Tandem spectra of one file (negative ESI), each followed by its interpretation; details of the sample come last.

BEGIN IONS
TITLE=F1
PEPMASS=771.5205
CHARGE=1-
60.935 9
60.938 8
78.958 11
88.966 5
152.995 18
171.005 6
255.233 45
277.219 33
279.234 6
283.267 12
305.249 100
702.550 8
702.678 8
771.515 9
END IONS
Head-group and chain ions give phosphatidylglycerol (or its isomer BMP): PG 16:0_20:3, C42H77O10P, [M-H]-. Chain lengths come from the fragments; sn-positions and double-bond positions are open. tR 9.7 min.
Fragment ions: 255.233 C16H31O2-; 277.219 C18H29O2-; 279.234 C18H31O2-; 283.267 C18H35O2-; 771.515 precursor

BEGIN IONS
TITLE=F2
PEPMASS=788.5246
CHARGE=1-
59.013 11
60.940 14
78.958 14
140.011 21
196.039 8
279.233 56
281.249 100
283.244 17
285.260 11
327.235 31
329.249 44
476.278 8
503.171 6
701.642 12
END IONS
Level 3: PE 40:7 | C45H76NO8P | [M-H]-. Sum composition; the individual chains are not resolved. tR 9.8 min.
Fragment ions: 196.039 C5H11NO5P-; 279.233 C18H31O2-; 281.249 C18H33O2-; 283.244 C21H31-; 285.260 C21H33-; 327.235 C22H31O2-

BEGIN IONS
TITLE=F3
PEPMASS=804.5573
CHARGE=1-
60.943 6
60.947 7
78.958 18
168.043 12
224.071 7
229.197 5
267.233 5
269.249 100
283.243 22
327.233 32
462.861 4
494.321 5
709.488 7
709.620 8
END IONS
Ion C46H79NO8P-, likely [M-H]- of C46H80NO8P; structure open. Likely class: Glycerophospholipids. tR 9.8 min.
Fragment ions: 168.043 C4H11NO4P-; 224.071 C7H15NO5P-; 229.197 C17H25-; 269.249 C17H33O2-

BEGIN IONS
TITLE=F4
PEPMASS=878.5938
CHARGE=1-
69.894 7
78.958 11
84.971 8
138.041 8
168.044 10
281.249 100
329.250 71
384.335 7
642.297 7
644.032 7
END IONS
Ion C49H85NO10P-, likely [M+HCOO]- of C48H84NO8P; structure open. Likely class: Glycerophospholipids. tR 9.9 min.
Fragment ions: 138.041 C3H8NO5-; 168.044 C4H11NO4P-; 281.249 C18H33O2-; 329.250 C22H33O2-

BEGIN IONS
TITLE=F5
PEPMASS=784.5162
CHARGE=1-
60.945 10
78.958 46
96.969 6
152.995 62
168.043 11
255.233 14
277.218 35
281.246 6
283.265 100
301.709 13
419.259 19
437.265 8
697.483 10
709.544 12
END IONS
Head-group and chain ions give phosphatidylserine: PS 18:0_18:3, C42H76NO10P, [M-H]-. tR 9.9 min.
Fragment ions: 168.043 C4H11NO4P-; 255.233 C16H31O2-; 277.218 C18H29O2-; 283.265 C18H35O2-; 419.259 C21H40O6P-; 697.483 C39H70O8P- (C3H5NO2 lost)

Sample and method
Organism or sample type: Danio rerio
MS platform: Thermo Q Exactive HF-X Orbitrap
Preparation in this study: Whole zebrafish (4 weeks) homogenized in MTBE/methanol/water; upper phase dried, reconstituted in IPA. Reversed-phase C18 UPLC, Q Exactive, positive/negative switching, data-dependent MS/MS; LipidSearch.
Genotype: tango2 mutant
Material: muscle
Method: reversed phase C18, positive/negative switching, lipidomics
Time: 4 weeks
This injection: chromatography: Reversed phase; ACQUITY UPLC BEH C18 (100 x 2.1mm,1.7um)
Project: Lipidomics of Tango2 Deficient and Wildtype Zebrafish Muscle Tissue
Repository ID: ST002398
